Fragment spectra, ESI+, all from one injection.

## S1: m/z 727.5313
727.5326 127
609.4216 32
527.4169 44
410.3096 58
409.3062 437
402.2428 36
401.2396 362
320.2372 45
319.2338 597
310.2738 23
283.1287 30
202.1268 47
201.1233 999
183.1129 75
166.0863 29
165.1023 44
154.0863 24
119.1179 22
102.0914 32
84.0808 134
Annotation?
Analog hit: a known compound | CCCCCCCCCCCCCC(=O)N(O)CCCCCNC(=O)CCC(=O)N(O)CCCCCNC(=O)CCC(=O)N(O)CCCCCN | [M+H]+ | delta -2.0157 | -H2. So [M+H]+ of C37H70N6O8. Likely change: two fewer hydrogens (one more ring or double bond). Treat the relationship as a lead only. Eluted at 576 s.
Fragment ions: 165.1023 = C9H13N2O+; 183.1129 = C9H15N2O2+; 201.1233 = C9H17N2O3+; 310.2738 = C19H36NO2+; 401.2396 = C18H33N4O6+; 409.3062 = C23H41N2O4+; 527.4169 = C28H55N4O5+; 609.4216 = C32H57N4O7+; 727.5326 = C37H71N6O8+ precursor

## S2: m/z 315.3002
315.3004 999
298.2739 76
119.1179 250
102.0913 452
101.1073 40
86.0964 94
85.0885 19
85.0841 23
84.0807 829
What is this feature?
Level 3: related to the [M+H]+ ion of Lys-C13:0, CCCCCCCCCCCCC(=O)NC(CCCCN)C(=O)O, with -CO (-27.9949 Da). Likely C18H38N2O2, observed as [M+H]+. The scaffold is a hypothesis. Eluted at 580 s.
Fragment ions: 84.0807 = C5H10N+; 101.1073 = C5H13N2+; 102.0913 = C5H12NO+; 119.1179 = C5H15N2O+; 315.3004 = C18H39N2O2+ precursor

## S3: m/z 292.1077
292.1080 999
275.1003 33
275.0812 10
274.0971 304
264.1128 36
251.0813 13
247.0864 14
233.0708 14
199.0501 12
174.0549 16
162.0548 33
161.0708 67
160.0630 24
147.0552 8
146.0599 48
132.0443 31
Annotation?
The ion is C17H14N3O2+. Eluted at 583 s.
Fragment ions: 132.0443 = C8H6NO+; 146.0599 = C9H8NO+; 161.0708 = C9H9N2O+; 162.0548 = C9H8NO2+; 174.0549 = C10H8NO2+; 233.0708 = C15H9N2O+; 247.0864 = C16H11N2O+; 251.0813 = C15H11N2O2+; 264.1128 = C16H14N3O+; 274.0971 = C17H12N3O+; 292.1080 = C17H14N3O2+ precursor

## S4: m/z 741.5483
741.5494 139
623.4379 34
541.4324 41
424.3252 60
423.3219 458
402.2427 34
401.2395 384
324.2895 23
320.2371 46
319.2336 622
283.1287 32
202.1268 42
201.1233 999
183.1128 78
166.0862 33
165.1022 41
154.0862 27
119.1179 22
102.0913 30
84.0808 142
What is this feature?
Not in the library, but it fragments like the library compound (CCCCCCCCCCCCCC(=O)N(O)CCCCCNC(=O)CCC(=O)N(O)CCCCCNC(=O)CCC(=O)N(O)CCCCCN) offset by +12.0000 = +C. Likely C38H72N6O8, observed as [M+H]+. The scaffold is a hypothesis. Eluted at 585 s.
Fragment ions: 165.1022 = C9H13N2O+; 183.1128 = C9H15N2O2+; 201.1233 = C9H17N2O3+; 324.2895 = C20H38NO2+; 401.2395 = C18H33N4O6+; 423.3219 = C24H43N2O4+; 623.4379 = C33H59N4O7+; 741.5494 = C38H73N6O8+ precursor

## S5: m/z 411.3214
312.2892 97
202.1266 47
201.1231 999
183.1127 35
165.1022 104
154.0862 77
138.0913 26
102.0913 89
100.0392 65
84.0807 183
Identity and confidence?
The ion is C23H43N2O4+. Eluted at 588 s.
Fragment ions: 84.0807 = C5H10N+; 100.0392 = C4H6NO2+; 102.0913 = C5H12NO+; 154.0862 = C8H12NO2+; 165.1022 = C9H13N2O+; 201.1231 = C9H17N2O3+; 312.2892 = C19H38NO2+

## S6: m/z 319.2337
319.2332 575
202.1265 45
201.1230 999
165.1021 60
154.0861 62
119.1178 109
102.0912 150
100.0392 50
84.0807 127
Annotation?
C14H31N4O4+; most likely C14H30N4O4 as [M+H]+. No structure assigned. Eluted at 589 s.
Fragment ions: 84.0807 = C5H10N+; 100.0392 = C4H6NO2+; 102.0912 = C5H12NO+; 119.1178 = C5H15N2O+; 154.0861 = C8H12NO2+; 165.1021 = C9H13N2O+; 201.1230 = C9H17N2O3+; 319.2332 = C14H31N4O4+ precursor
Possible structures for C14H30N4O4 [M+H]+ (probability): NCCCCCN(O)C(=O)CCC(=O)NCCCCCNO (in silico) (0.17); NCCCCCN(O)C(=O)CCC(=O)N(O)CCCCCN (in silico) (0.04); none of these (0.79)

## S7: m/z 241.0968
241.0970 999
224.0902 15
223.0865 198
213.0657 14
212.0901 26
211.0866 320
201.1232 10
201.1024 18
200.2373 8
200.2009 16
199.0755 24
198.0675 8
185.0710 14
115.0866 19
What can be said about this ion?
C14H13N2O2+; most likely C14H12N2O2 as [M+H]+. No structure assigned. Eluted at 594 s.
Fragment ions: 185.0710 = C11H9N2O+; 199.0755 = C13H11O2+; 211.0866 = C13H11N2O+; 213.0657 = C12H9N2O2+; 223.0865 = C14H11N2O+; 241.0970 = C14H13N2O2+ precursor
Possible structures for C14H12N2O2 [M+H]+ (probability): 3-hydroxy-1-(9H-pyrido[3,4-b]indol-1-yl)propan-1-one, O=C(CCO)c1nccc2c1[nH]c1ccccc12 (in silico) (0.21); none of these (0.79)

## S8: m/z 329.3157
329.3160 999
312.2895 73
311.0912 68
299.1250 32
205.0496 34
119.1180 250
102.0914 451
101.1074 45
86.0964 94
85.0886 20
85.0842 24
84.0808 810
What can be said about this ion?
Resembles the [M+H]+ spectrum of Lys-C14:0 (CCCCCCCCCCCCCC(=O)NC(CCCCN)C(=O)O, m/z 357.3112); the precursor differs by -CO. Likely C19H40N2O2, observed as [M+H]+. The link is tentative. Eluted at 595 s.
Fragment ions: 84.0808 = C5H10N+; 101.1074 = C5H13N2+; 102.0914 = C5H12NO+; 119.1180 = C5H15N2O+; 329.3160 = C19H41N2O2+ precursor

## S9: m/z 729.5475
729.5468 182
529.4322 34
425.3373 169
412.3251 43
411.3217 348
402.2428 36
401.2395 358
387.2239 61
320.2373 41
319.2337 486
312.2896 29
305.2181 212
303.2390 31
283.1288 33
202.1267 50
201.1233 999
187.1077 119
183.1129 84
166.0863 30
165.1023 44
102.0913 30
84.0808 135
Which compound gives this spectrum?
C37H72N6O8, [M+H]+: CCCCCCCCCCCCCC(=O)N(O)CCCCCNC(=O)CCC(=O)N(O)CCCCCNC(=O)CCC(=O)N(O)CCCCCN or an isomer (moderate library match). Chain, branch and double-bond positions are not determined. Eluted at 597 s.
Fragment ions: 165.1023 = C9H13N2O+; 183.1129 = C9H15N2O2+; 201.1233 = C9H17N2O3+; 312.2896 = C19H38NO2+; 401.2395 = C18H33N4O6+; 411.3217 = C23H43N2O4+; 729.5468 = C37H73N6O8+ precursor

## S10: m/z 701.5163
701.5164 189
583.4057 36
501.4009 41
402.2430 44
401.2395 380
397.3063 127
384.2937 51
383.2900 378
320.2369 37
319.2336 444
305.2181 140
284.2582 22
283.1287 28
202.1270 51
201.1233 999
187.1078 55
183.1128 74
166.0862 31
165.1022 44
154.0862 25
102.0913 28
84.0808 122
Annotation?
Level 3: related to the [M+H]+ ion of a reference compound, CCCCCCCCCCCCCC(=O)N(O)CCCCCNC(=O)CCC(=O)N(O)CCCCCNC(=O)CCC(=O)N(O)CCCCCN, with -C2H4 (-28.0313 Da). Formula C35H68N6O8, [M+H]+. Suggests C2H4 fewer (chain two carbons shorter). Treat the relationship as a lead only. Eluted at 597 s.
Fragment ions: 165.1022 = C9H13N2O+; 183.1128 = C9H15N2O2+; 201.1233 = C9H17N2O3+; 284.2582 = C17H34NO2+; 401.2395 = C18H33N4O6+; 583.4057 = C30H55N4O7+; 701.5164 = C35H69N6O8+ precursor

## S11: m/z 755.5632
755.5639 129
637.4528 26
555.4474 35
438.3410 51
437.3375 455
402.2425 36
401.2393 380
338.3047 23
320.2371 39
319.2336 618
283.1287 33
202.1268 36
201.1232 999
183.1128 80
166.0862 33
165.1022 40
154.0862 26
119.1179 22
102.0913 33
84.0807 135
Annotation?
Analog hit: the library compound | CCCCCCCCCCCCCC(=O)N(O)CCCCCNC(=O)CCC(=O)N(O)CCCCCNC(=O)CCC(=O)N(O)CCCCCN | [M+H]+ | delta +26.0157 | +C2H2. Likely C39H74N6O8, observed as [M+H]+. Reads as C2H2 more (two carbons and a double bond). The scaffold is a hypothesis. Eluted at 600 s.
Fragment ions: 165.1022 = C9H13N2O+; 183.1128 = C9H15N2O2+; 201.1232 = C9H17N2O3+; 338.3047 = C21H40NO2+; 401.2393 = C18H33N4O6+; 437.3375 = C25H45N2O4+; 637.4528 = C34H61N4O7+; 755.5639 = C39H75N6O8+ precursor

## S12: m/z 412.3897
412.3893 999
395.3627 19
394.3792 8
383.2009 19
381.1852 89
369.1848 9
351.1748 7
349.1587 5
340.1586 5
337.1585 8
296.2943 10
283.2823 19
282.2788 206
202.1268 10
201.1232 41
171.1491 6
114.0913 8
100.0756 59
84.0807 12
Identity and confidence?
The ion is C24H50N3O2+. Eluted at 601 s.
Fragment ions: 84.0807 = C5H10N+; 100.0756 = C5H10NO+; 282.2788 = C18H36NO+; 296.2943 = C19H38NO+; 395.3627 = C24H47N2O2+; 412.3893 = C24H50N3O2+ precursor

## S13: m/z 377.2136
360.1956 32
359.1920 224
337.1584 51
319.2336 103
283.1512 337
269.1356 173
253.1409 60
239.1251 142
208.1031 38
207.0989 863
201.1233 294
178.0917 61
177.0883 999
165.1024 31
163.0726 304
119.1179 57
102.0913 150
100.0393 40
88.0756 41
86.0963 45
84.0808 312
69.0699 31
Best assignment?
[M+H]+ of C14H28N6O6; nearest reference COCN(CO)c1nc(N(COC)COC)nc(N(COC)COC)n1, or a close isomer. Eluted at 602 s.
Fragment ions: 163.0726 = C6H7N6+; 177.0883 = C7H9N6+; 207.0989 = C8H11N6O+; 269.1356 = C12H19N3O4+•; 283.1512 = C11H19N6O3+

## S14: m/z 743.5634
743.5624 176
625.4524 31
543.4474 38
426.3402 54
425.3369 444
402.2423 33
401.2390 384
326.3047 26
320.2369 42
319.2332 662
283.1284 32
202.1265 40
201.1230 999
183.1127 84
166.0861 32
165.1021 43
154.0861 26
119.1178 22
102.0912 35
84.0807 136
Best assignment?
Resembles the [M+H]+ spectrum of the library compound (CCCCCCCCCCCCCC(=O)N(O)CCCCCNC(=O)CCC(=O)N(O)CCCCCNC(=O)CCC(=O)N(O)CCCCCN, m/z 729.5484); the precursor differs by +CH2. Likely C38H74N6O8, observed as [M+H]+. Most simply one more CH2 (methylated form or homolog), position undetermined. The link is tentative. Eluted at 606 s.
Fragment ions: 165.1021 = C9H13N2O+; 183.1127 = C9H15N2O2+; 201.1230 = C9H17N2O3+; 283.1284 = C13H19N2O5+; 326.3047 = C20H40NO2+; 401.2390 = C18H33N4O6+; 425.3369 = C24H45N2O4+; 625.4524 = C33H61N4O7+; 743.5624 = C38H75N6O8+ precursor

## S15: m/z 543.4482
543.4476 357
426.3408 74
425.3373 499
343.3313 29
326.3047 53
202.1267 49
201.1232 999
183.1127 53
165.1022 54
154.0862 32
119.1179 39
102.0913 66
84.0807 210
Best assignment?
C29H59N4O5+; most likely C29H58N4O5 as [M+H]+. No structure assigned. Eluted at 606 s.
Fragment ions: 84.0807 = C5H10N+; 102.0913 = C5H12NO+; 165.1022 = C9H13N2O+; 183.1127 = C9H15N2O2+; 201.1232 = C9H17N2O3+; 326.3047 = C20H40NO2+; 425.3373 = C24H45N2O4+; 543.4476 = C29H59N4O5+ precursor
Possible structures for C29H58N4O5 [M+H]+ (probability): CC(C)CCCCCCCCCCCC(=O)N(O)CCCCCNC(=O)CCC(=O)N(O)CCCCCN (in silico) (0.16); CCCCCCCCCCCCCCC(=O)N(O)CCCCCNC(=O)CCC(=O)N(O)CCCCCN (in silico) (0.03); none of these (0.81)

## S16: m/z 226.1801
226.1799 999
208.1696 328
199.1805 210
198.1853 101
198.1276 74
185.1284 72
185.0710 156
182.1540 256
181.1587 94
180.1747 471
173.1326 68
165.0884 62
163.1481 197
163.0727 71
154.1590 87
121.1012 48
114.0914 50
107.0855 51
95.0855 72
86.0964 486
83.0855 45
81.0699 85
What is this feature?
C13H24NO2+; most likely C13H23NO2 as [M+H]+. No structure assigned. Eluted at 608 s.
Fragment ions: 81.0699 = C6H9+; 83.0855 = C6H11+; 86.0964 = C5H12N+; 95.0855 = C7H11+; 107.0855 = C8H11+; 114.0914 = C6H12NO+; 121.1012 = C9H13+; 154.1590 = C10H20N+; 163.1481 = C12H19+; 173.1326 = C13H17+; 180.1747 = C12H22N+; 181.1587 = C12H21O+; 182.1540 = C11H20NO+; 198.1853 = C12H24NO+; 208.1696 = C13H22NO+; 226.1799 = C13H24NO2+ precursor

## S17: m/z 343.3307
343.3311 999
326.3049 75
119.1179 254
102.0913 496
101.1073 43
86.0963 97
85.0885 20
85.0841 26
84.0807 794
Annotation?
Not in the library, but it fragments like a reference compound (CCCCCCCCCCCCCCC(=O)NC(CCCCN)C(=O)O) offset by -27.9949 = -CO. So [M+H]+ of C20H42N2O2. Eluted at 610 s.
Fragment ions: 84.0807 = C5H10N+; 101.1073 = C5H13N2+; 102.0913 = C5H12NO+; 119.1179 = C5H15N2O+; 343.3311 = C20H43N2O2+ precursor

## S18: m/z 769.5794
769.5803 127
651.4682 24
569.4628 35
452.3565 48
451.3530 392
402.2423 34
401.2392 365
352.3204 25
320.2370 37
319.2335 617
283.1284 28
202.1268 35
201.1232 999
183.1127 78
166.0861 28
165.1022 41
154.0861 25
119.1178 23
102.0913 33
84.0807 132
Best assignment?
Unknown. Eluted at 610 s.

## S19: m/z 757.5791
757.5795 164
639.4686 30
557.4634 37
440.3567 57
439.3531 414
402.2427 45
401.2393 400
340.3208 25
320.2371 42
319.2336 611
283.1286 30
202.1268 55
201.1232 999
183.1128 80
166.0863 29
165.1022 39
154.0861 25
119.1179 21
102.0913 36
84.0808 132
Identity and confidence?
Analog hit: a known compound | CCCCCCCCCCCCCC(=O)N(O)CCCCCNC(=O)CCC(=O)N(O)CCCCCNC(=O)CCC(=O)N(O)CCCCCN | [M+H]+ | delta +28.0313 | +C2H4. Likely C39H76N6O8, observed as [M+H]+. Suggests C2H4 more (chain two carbons longer, or two methyls). The formula is firmer than the structure. Eluted at 615 s.
Fragment ions: 165.1022 = C9H13N2O+; 183.1128 = C9H15N2O2+; 201.1232 = C9H17N2O3+; 283.1286 = C13H19N2O5+; 340.3208 = C21H42NO2+; 401.2393 = C18H33N4O6+; 439.3531 = C25H47N2O4+; 639.4686 = C34H63N4O7+; 757.5795 = C39H77N6O8+ precursor

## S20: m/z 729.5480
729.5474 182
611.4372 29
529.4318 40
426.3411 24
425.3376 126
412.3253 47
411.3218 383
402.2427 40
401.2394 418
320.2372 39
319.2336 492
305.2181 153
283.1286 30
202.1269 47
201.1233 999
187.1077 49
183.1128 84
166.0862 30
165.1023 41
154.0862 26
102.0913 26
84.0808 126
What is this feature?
Level 3: C37H72N6O8 | [M+H]+ | CCCCCCCCCCCCCC(=O)N(O)CCCCCNC(=O)CCC(=O)N(O)CCCCCNC(=O)CCC(=O)N(O)CCCCCN or isomer Chain isomers are possible. Eluted at 618 s.
Fragment ions: 165.1023 = C9H13N2O+; 183.1128 = C9H15N2O2+; 201.1233 = C9H17N2O3+; 401.2394 = C18H33N4O6+; 411.3218 = C23H43N2O4+; 611.4372 = C32H59N4O7+; 729.5474 = C37H73N6O8+ precursor

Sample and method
Source: Micromonospora chokoriensis
Mass spectrometer: Q Exactive
Medium: A1 agar
Method: Q Exactive
Extract: Bligh and Dyer extraction, lower layer, methanol reconstituted
Title: Micromonospora DesFerrioxamines
Keywords: Micromonospora, Desferrioxamine, Ferrioxamine
Repository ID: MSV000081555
